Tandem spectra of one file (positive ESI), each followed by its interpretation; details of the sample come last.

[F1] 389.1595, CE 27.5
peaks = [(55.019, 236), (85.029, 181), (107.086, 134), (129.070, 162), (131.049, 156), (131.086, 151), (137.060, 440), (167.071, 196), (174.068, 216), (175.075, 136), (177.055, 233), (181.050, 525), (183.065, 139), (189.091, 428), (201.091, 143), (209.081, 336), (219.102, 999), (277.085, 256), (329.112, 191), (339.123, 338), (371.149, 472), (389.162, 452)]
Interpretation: The ion is C21H25O7+. Class: Furanoid lignans. Confidence 1.00.
Assigned peaks: 55.019 = C3H3O+; 85.029 = C4H5O2+; 107.086 = C8H11+; 129.070 = C10H9+; 131.049 = C9H7O+; 131.086 = C10H11+; 137.060 = C8H9O2+; 167.071 = C9H11O3+; 174.068 = C11H10O2+•; 175.075 = C11H11O2+; 177.055 = C10H9O3+; 181.050 = C9H9O4+; 183.065 = C9H11O4+; 189.091 = C12H13O2+; 201.091 = C13H13O2+; 209.081 = C11H13O4+; 219.102 = C13H15O3+; 339.123 = C20H19O5+; 371.149 = C21H23O6+; 389.162 = C21H25O7+ precursor

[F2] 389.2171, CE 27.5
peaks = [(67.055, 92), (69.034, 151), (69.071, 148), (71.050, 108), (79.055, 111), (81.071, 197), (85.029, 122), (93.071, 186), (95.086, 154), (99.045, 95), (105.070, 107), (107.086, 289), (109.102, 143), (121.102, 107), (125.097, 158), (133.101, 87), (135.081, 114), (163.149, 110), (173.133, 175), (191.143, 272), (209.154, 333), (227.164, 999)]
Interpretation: Ion C19H33O8+, likely [M+H]+ of C19H32O8; structure open. Class: Fatty Acyls. Confidence 0.93.
Assigned peaks: 67.055 = C5H7+; 69.034 = C4H5O+; 69.071 = C5H9+; 71.050 = C4H7O+; 79.055 = C6H7+; 81.071 = C6H9+; 85.029 = C4H5O2+; 93.071 = C7H9+; 95.086 = C7H11+; 99.045 = C5H7O2+; 105.070 = C8H9+; 107.086 = C8H11+; 109.102 = C8H13+; 121.102 = C9H13+; 125.097 = C8H13O+; 133.101 = C10H13+; 135.081 = C9H11O+; 163.149 = C12H19+; 173.133 = C13H17+; 191.143 = C13H19O+; 209.154 = C13H21O2+; 227.164 = C13H23O3+

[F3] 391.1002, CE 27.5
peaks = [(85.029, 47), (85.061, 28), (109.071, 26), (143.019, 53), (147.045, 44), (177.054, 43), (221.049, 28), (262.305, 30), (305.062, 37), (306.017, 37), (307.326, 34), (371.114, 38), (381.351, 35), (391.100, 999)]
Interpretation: No annotation.

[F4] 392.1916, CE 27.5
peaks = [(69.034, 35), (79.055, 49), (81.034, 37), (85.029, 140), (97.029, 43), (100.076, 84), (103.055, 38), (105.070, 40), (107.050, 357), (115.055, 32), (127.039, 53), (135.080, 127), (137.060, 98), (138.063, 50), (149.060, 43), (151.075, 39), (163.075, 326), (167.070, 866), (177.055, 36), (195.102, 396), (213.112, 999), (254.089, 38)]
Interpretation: The ion is C17H30NO9+. Class: Organooxygen compounds. Confidence 1.00.
Assigned peaks: 79.055 = C6H7+; 85.029 = C4H5O2+; 97.029 = C5H5O2+; 105.070 = C8H9+; 107.050 = C7H7O+; 127.039 = C6H7O3+; 135.080 = C9H11O+; 137.060 = C8H9O2+; 149.060 = C9H9O2+; 163.075 = C10H11O2+; 167.070 = C9H11O3+; 195.102 = C11H15O3+; 213.112 = C11H17O4+

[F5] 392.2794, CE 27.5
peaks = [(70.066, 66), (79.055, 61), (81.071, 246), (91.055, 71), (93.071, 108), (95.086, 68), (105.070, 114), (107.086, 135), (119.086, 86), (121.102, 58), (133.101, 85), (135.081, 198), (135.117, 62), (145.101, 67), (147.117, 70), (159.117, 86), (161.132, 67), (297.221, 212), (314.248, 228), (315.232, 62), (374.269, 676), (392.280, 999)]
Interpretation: Ion C23H38NO4+, likely [M+H]+ of C23H37NO4; structure open. Class: Steroids and steroid derivatives. Confidence 0.85.
Assigned peaks: 70.066 = C4H8N+; 79.055 = C6H7+; 81.071 = C6H9+; 91.055 = C7H7+; 93.071 = C7H9+; 95.086 = C7H11+; 105.070 = C8H9+; 107.086 = C8H11+; 119.086 = C9H11+; 121.102 = C9H13+; 133.101 = C10H13+; 135.081 = C9H11O+; 135.117 = C10H15+; 145.101 = C11H13+; 147.117 = C11H15+; 159.117 = C12H15+; 161.132 = C12H17+; 297.221 = C21H29O+; 314.248 = C21H32NO+; 315.232 = C21H31O2+; 374.269 = C23H36NO3+; 392.280 = C23H38NO4+ precursor

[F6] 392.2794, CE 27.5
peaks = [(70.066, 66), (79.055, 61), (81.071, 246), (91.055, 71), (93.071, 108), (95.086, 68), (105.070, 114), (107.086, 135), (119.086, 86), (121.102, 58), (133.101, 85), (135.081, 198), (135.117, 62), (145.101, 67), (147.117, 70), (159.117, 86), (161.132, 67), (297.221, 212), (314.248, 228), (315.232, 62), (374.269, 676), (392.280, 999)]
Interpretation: Ion C23H38NO4+, likely [M+H]+ of C23H37NO4; structure open. Class: Steroids and steroid derivatives. Confidence 0.85.
Assigned peaks: 70.066 = C4H8N+; 79.055 = C6H7+; 81.071 = C6H9+; 91.055 = C7H7+; 93.071 = C7H9+; 95.086 = C7H11+; 105.070 = C8H9+; 107.086 = C8H11+; 119.086 = C9H11+; 121.102 = C9H13+; 133.101 = C10H13+; 135.081 = C9H11O+; 135.117 = C10H15+; 145.101 = C11H13+; 147.117 = C11H15+; 159.117 = C12H15+; 161.132 = C12H17+; 297.221 = C21H29O+; 314.248 = C21H32NO+; 315.232 = C21H31O2+; 374.269 = C23H36NO3+; 392.280 = C23H38NO4+ precursor

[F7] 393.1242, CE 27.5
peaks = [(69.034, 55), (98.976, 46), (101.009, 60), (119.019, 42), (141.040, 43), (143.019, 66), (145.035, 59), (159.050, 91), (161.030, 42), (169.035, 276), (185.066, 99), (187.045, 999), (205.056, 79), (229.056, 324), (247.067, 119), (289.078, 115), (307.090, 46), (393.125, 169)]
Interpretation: Not annotated.

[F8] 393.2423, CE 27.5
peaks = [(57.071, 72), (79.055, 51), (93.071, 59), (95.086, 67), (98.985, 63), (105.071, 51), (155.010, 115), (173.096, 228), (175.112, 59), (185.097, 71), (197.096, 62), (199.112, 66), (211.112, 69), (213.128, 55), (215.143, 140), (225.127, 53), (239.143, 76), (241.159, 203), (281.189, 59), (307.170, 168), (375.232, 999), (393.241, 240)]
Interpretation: The ion is C26H33O3+. Confidence 1.00.
Assigned peaks: 57.071 = C4H9+; 79.055 = C6H7+; 93.071 = C7H9+; 95.086 = C7H11+; 105.071 = C8H9+; 173.096 = C12H13O+; 175.112 = C12H15O+; 185.097 = C13H13O+; 197.096 = C14H13O+; 199.112 = C14H15O+; 211.112 = C15H15O+; 213.128 = C15H17O+; 215.143 = C15H19O+; 225.127 = C16H17O+; 239.143 = C17H19O+; 241.159 = C17H21O+; 307.170 = C21H23O2+; 375.232 = C26H31O2+; 393.241 = C26H33O3+ precursor

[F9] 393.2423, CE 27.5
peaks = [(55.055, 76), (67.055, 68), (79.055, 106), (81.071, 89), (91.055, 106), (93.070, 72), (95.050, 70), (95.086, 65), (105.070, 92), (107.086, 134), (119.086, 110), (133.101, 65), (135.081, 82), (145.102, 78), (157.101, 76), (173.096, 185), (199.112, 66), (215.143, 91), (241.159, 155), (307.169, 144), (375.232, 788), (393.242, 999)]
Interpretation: The ion is C26H33O3+. Confidence 1.00.
Assigned peaks: 55.055 = C4H7+; 67.055 = C5H7+; 79.055 = C6H7+; 81.071 = C6H9+; 91.055 = C7H7+; 93.070 = C7H9+; 95.050 = C6H7O+; 95.086 = C7H11+; 105.070 = C8H9+; 107.086 = C8H11+; 119.086 = C9H11+; 133.101 = C10H13+; 135.081 = C9H11O+; 145.102 = C11H13+; 157.101 = C12H13+; 173.096 = C12H13O+; 199.112 = C14H15O+; 215.143 = C15H19O+; 241.159 = C17H21O+; 307.169 = C21H23O2+; 375.232 = C26H31O2+; 393.242 = C26H33O3+ precursor

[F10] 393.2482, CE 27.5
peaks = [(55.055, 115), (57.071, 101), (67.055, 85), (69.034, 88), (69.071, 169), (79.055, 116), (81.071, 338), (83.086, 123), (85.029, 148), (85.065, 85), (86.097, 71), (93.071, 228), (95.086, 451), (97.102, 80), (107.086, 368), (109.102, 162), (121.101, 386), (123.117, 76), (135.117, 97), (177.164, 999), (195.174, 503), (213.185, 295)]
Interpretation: Ion C19H37O8+, likely [M+H]+ of C19H36O8; structure open. Class: Prenol lipids. Confidence 0.97.
Assigned peaks: 55.055 = C4H7+; 57.071 = C4H9+; 67.055 = C5H7+; 69.034 = C4H5O+; 69.071 = C5H9+; 79.055 = C6H7+; 81.071 = C6H9+; 83.086 = C6H11+; 85.029 = C4H5O2+; 85.065 = C5H9O+; 93.071 = C7H9+; 95.086 = C7H11+; 97.102 = C7H13+; 107.086 = C8H11+; 109.102 = C8H13+; 121.101 = C9H13+; 123.117 = C9H15+; 135.117 = C10H15+; 177.164 = C13H21+; 195.174 = C13H23O+; 213.185 = C13H25O2+

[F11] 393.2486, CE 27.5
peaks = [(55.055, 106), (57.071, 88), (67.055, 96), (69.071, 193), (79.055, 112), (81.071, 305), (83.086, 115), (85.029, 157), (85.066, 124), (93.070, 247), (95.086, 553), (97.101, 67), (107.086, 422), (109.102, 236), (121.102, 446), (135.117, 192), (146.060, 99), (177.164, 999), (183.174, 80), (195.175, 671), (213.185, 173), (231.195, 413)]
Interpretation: Ion C19H37O8+, likely [M+H]+ of C19H36O8; structure open. Class: Prenol lipids. Confidence 0.97.
Assigned peaks: 55.055 = C4H7+; 57.071 = C4H9+; 67.055 = C5H7+; 69.071 = C5H9+; 79.055 = C6H7+; 81.071 = C6H9+; 83.086 = C6H11+; 85.029 = C4H5O2+; 85.066 = C5H9O+; 93.070 = C7H9+; 95.086 = C7H11+; 97.101 = C7H13+; 107.086 = C8H11+; 109.102 = C8H13+; 121.102 = C9H13+; 135.117 = C10H15+; 177.164 = C13H21+; 183.174 = C12H23O+; 195.175 = C13H23O+; 213.185 = C13H25O2+; 231.195 = C13H27O3+

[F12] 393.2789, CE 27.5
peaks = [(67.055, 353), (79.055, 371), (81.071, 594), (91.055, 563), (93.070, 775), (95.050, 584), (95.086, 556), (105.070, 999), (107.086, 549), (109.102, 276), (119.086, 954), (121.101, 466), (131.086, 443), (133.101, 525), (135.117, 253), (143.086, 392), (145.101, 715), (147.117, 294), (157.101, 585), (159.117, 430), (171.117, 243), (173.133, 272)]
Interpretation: The ion is C27H37O2+. Class: Prenol lipids. Confidence 0.90.
Assigned peaks: 67.055 = C5H7+; 79.055 = C6H7+; 81.071 = C6H9+; 91.055 = C7H7+; 93.070 = C7H9+; 95.050 = C6H7O+; 95.086 = C7H11+; 105.070 = C8H9+; 107.086 = C8H11+; 109.102 = C8H13+; 119.086 = C9H11+; 121.101 = C9H13+; 131.086 = C10H11+; 133.101 = C10H13+; 135.117 = C10H15+; 143.086 = C11H11+; 145.101 = C11H13+; 147.117 = C11H15+; 157.101 = C12H13+; 159.117 = C12H15+; 171.117 = C13H15+; 173.133 = C13H17+

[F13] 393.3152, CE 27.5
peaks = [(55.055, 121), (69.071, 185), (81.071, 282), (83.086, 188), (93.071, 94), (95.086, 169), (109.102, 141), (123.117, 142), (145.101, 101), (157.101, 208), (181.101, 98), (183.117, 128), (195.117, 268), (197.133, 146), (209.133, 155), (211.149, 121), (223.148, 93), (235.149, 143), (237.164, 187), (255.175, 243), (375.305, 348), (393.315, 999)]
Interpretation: Ion formula probably C28H41O+. Confidence 0.75.
Assigned peaks: 55.055 = C4H7+; 69.071 = C5H9+; 81.071 = C6H9+; 83.086 = C6H11+; 93.071 = C7H9+; 95.086 = C7H11+; 109.102 = C8H13+; 123.117 = C9H15+; 145.101 = C11H13+; 157.101 = C12H13+; 181.101 = C14H13+; 183.117 = C14H15+; 195.117 = C15H15+; 197.133 = C15H17+; 209.133 = C16H17+; 211.149 = C16H19+; 223.148 = C17H19+; 235.149 = C18H19+; 237.164 = C18H21+; 255.175 = C18H23O+; 375.305 = C28H39+; 393.315 = C28H41O+ precursor

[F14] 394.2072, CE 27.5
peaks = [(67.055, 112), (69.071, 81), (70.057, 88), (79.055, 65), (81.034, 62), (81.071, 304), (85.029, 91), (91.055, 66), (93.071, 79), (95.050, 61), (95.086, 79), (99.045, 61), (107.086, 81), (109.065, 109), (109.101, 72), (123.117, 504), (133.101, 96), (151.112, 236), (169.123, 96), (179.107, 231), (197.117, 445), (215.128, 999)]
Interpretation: Level 3: related to the [M+NH4]+ ion of Deoxyloganic acid (Not validated), CC1CCC2C(C(=O)O)=COC(OC3OC(CO)C(O)C(O)C3O)C12, with +CH4 (+16.0313 Da). Likely C17H28O9, observed as [M+NH4]+. Treat the relationship as a lead only.
Assigned peaks: 67.055 = C5H7+; 69.071 = C5H9+; 79.055 = C6H7+; 81.034 = C5H5O+; 81.071 = C6H9+; 91.055 = C7H7+; 93.071 = C7H9+; 95.050 = C6H7O+; 95.086 = C7H11+; 99.045 = C5H7O2+; 107.086 = C8H11+; 109.065 = C7H9O+; 109.101 = C8H13+; 123.117 = C9H15+; 133.101 = C10H13+; 151.112 = C10H15O+; 169.123 = C10H17O2+; 179.107 = C11H15O2+; 197.117 = C11H17O3+; 215.128 = C11H19O4+

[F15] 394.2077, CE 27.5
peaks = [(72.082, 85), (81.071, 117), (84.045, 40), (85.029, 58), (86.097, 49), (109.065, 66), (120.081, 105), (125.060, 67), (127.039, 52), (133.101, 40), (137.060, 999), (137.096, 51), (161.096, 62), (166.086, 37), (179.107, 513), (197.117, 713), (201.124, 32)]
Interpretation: The ion is C17H32NO9+. Confidence 0.98.
Assigned peaks: 81.071 = C6H9+; 85.029 = C4H5O2+; 109.065 = C7H9O+; 125.060 = C7H9O2+; 127.039 = C6H7O3+; 133.101 = C10H13+; 137.060 = C8H9O2+; 137.096 = C9H13O+; 161.096 = C11H13O+; 179.107 = C11H15O2+; 197.117 = C11H17O3+

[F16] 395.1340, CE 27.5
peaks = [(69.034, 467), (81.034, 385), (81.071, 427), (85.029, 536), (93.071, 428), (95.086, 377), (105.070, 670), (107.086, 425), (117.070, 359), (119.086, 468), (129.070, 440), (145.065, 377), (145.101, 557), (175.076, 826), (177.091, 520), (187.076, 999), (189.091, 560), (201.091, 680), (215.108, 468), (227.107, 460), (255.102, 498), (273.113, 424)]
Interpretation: Ion formula probably C19H23O9+. Confidence 0.60.
Assigned peaks: 69.034 = C4H5O+; 81.034 = C5H5O+; 81.071 = C6H9+; 85.029 = C4H5O2+; 93.071 = C7H9+; 95.086 = C7H11+; 105.070 = C8H9+; 107.086 = C8H11+; 117.070 = C9H9+; 119.086 = C9H11+; 129.070 = C10H9+; 145.065 = C10H9O+; 145.101 = C11H13+; 175.076 = C11H11O2+; 177.091 = C11H13O2+; 187.076 = C12H11O2+; 189.091 = C12H13O2+; 201.091 = C13H13O2+; 215.108 = C14H15O2+; 227.107 = C15H15O2+; 255.102 = C16H15O3+; 273.113 = C16H17O4+

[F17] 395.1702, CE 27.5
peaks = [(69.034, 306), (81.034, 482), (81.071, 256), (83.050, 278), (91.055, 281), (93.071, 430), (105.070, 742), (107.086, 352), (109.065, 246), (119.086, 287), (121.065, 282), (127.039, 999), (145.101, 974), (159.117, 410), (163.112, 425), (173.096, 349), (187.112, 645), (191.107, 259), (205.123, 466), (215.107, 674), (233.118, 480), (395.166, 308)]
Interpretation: The ion is C20H27O8+. Confidence 1.00.
Assigned peaks: 69.034 = C4H5O+; 81.034 = C5H5O+; 81.071 = C6H9+; 83.050 = C5H7O+; 91.055 = C7H7+; 93.071 = C7H9+; 105.070 = C8H9+; 107.086 = C8H11+; 109.065 = C7H9O+; 119.086 = C9H11+; 121.065 = C8H9O+; 127.039 = C6H7O3+; 145.101 = C11H13+; 159.117 = C12H15+; 163.112 = C11H15O+; 173.096 = C12H13O+; 187.112 = C13H15O+; 191.107 = C12H15O2+; 205.123 = C13H17O2+; 215.107 = C14H15O2+; 233.118 = C14H17O3+

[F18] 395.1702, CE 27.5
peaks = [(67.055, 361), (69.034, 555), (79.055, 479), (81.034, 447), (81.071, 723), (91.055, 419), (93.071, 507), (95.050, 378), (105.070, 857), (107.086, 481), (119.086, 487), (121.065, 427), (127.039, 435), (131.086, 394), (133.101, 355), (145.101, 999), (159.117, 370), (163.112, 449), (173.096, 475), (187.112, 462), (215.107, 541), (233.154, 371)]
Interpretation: The ion is C20H27O8+. Confidence 1.00.
Assigned peaks: 67.055 = C5H7+; 69.034 = C4H5O+; 79.055 = C6H7+; 81.034 = C5H5O+; 81.071 = C6H9+; 91.055 = C7H7+; 93.071 = C7H9+; 95.050 = C6H7O+; 105.070 = C8H9+; 107.086 = C8H11+; 119.086 = C9H11+; 121.065 = C8H9O+; 127.039 = C6H7O3+; 131.086 = C10H11+; 133.101 = C10H13+; 145.101 = C11H13+; 159.117 = C12H15+; 163.112 = C11H15O+; 173.096 = C12H13O+; 187.112 = C13H15O+; 215.107 = C14H15O2+; 233.154 = C15H21O2+

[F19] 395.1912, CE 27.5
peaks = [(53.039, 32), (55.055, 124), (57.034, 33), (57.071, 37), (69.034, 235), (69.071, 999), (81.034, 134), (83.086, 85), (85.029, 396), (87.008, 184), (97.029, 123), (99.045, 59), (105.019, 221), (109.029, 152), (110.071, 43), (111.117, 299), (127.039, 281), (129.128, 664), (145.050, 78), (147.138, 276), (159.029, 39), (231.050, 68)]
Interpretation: Ion C17H31O10+, likely [M+H]+ of C17H30O10; structure open. Confidence 0.99.
Assigned peaks: 55.055 = C4H7+; 69.034 = C4H5O+; 69.071 = C5H9+; 81.034 = C5H5O+; 83.086 = C6H11+; 85.029 = C4H5O2+; 87.008 = C3H3O3+; 97.029 = C5H5O2+; 99.045 = C5H7O2+; 105.019 = C3H5O4+; 109.029 = C6H5O2+; 111.117 = C8H15+; 127.039 = C6H7O3+; 129.128 = C8H17O+; 145.050 = C6H9O4+; 147.138 = C8H19O2+

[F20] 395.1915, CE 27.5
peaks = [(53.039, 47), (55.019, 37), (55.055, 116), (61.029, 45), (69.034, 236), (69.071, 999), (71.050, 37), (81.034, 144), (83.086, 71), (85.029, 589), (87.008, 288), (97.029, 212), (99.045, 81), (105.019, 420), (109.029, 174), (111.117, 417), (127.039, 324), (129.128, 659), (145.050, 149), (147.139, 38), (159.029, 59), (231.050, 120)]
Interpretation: Ion C17H31O10+, likely [M+H]+ of C17H30O10; structure open. Confidence 0.99.
Assigned peaks: 53.039 = C4H5+; 55.055 = C4H7+; 61.029 = C2H5O2+; 69.034 = C4H5O+; 69.071 = C5H9+; 81.034 = C5H5O+; 83.086 = C6H11+; 85.029 = C4H5O2+; 87.008 = C3H3O3+; 97.029 = C5H5O2+; 99.045 = C5H7O2+; 105.019 = C3H5O4+; 109.029 = C6H5O2+; 111.117 = C8H15+; 127.039 = C6H7O3+; 129.128 = C8H17O+; 145.050 = C6H9O4+; 159.029 = C6H7O5+

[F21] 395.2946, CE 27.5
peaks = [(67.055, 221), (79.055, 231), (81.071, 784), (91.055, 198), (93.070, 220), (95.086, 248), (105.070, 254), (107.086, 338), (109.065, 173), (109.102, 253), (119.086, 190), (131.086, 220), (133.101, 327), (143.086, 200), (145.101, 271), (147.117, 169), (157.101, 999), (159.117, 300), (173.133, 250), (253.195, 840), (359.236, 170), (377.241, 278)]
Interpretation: Formula only (level 4): ion C27H39O2+; adduct uncertain.
Assigned peaks: 67.055 = C5H7+; 79.055 = C6H7+; 81.071 = C6H9+; 91.055 = C7H7+; 93.070 = C7H9+; 95.086 = C7H11+; 105.070 = C8H9+; 107.086 = C8H11+; 109.065 = C7H9O+; 109.102 = C8H13+; 119.086 = C9H11+; 131.086 = C10H11+; 133.101 = C10H13+; 143.086 = C11H11+; 145.101 = C11H13+; 147.117 = C11H15+; 157.101 = C12H13+; 159.117 = C12H15+; 173.133 = C13H17+; 253.195 = C19H25+

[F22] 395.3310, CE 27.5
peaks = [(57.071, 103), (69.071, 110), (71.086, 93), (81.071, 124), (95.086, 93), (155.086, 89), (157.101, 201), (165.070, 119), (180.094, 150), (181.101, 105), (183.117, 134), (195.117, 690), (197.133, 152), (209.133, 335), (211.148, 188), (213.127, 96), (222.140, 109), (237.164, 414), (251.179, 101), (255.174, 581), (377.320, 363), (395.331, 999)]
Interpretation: The ion is C28H43O+. Confidence 0.99.
Assigned peaks: 57.071 = C4H9+; 69.071 = C5H9+; 71.086 = C5H11+; 81.071 = C6H9+; 95.086 = C7H11+; 155.086 = C12H11+; 157.101 = C12H13+; 165.070 = C13H9+; 180.094 = C14H12+•; 181.101 = C14H13+; 183.117 = C14H15+; 195.117 = C15H15+; 197.133 = C15H17+; 209.133 = C16H17+; 211.148 = C16H19+; 213.127 = C15H17O+; 222.140 = C17H18+•; 237.164 = C18H21+; 251.179 = C19H23+; 255.174 = C18H23O+; 377.320 = C28H41+; 395.331 = C28H43O+ precursor

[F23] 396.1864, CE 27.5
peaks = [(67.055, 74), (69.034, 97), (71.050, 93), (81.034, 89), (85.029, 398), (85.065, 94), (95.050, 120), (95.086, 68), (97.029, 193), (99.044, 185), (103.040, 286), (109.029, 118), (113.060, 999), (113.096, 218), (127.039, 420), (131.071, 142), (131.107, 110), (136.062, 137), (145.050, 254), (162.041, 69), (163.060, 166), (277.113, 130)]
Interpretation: Ion C16H30NO10+, likely [M+NH4]+ of C16H26O10; structure open. Confidence 0.95.
Assigned peaks: 67.055 = C5H7+; 69.034 = C4H5O+; 71.050 = C4H7O+; 81.034 = C5H5O+; 85.029 = C4H5O2+; 85.065 = C5H9O+; 95.050 = C6H7O+; 95.086 = C7H11+; 97.029 = C5H5O2+; 99.044 = C5H7O2+; 103.040 = C4H7O3+; 109.029 = C6H5O2+; 113.060 = C6H9O2+; 113.096 = C7H13O+; 127.039 = C6H7O3+; 131.071 = C6H11O3+; 131.107 = C7H15O2+; 145.050 = C6H9O4+; 162.041 = C5H8NO5+; 163.060 = C6H11O5+

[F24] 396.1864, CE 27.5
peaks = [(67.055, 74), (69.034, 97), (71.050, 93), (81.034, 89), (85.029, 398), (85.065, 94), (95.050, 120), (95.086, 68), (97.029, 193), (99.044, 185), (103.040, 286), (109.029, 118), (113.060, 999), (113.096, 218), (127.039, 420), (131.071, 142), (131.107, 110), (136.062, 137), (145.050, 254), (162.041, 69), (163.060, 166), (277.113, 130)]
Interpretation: Ion C16H30NO10+, likely [M+NH4]+ of C16H26O10; structure open. Confidence 0.95.
Assigned peaks: 67.055 = C5H7+; 69.034 = C4H5O+; 71.050 = C4H7O+; 81.034 = C5H5O+; 85.029 = C4H5O2+; 85.065 = C5H9O+; 95.050 = C6H7O+; 95.086 = C7H11+; 97.029 = C5H5O2+; 99.044 = C5H7O2+; 103.040 = C4H7O3+; 109.029 = C6H5O2+; 113.060 = C6H9O2+; 113.096 = C7H13O+; 127.039 = C6H7O3+; 131.071 = C6H11O3+; 131.107 = C7H15O2+; 145.050 = C6H9O4+; 162.041 = C5H8NO5+; 163.060 = C6H11O5+

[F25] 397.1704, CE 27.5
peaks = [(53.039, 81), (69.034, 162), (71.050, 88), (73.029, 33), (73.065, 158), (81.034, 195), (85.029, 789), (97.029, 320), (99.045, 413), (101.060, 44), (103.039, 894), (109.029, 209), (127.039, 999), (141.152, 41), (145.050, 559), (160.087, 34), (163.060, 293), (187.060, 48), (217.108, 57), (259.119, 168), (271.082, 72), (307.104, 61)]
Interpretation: Ion C16H29O11+, likely [M+H]+ of C16H28O11; structure open. Class: Saccharolipids. Confidence 0.96.
Assigned peaks: 53.039 = C4H5+; 69.034 = C4H5O+; 71.050 = C4H7O+; 73.065 = C4H9O+; 81.034 = C5H5O+; 85.029 = C4H5O2+; 97.029 = C5H5O2+; 99.045 = C5H7O2+; 101.060 = C5H9O2+; 103.039 = C4H7O3+; 109.029 = C6H5O2+; 127.039 = C6H7O3+; 145.050 = C6H9O4+; 163.060 = C6H11O5+; 187.060 = C8H11O5+; 217.108 = C10H17O5+; 259.119 = C12H19O6+; 307.104 = C12H19O9+

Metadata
Organism listed for the study: Melia azedarach
Mass spectrometer: Q Exactive
Data set: Reference metabolome of Melia azedarach, several tissues, redundant spectra removed
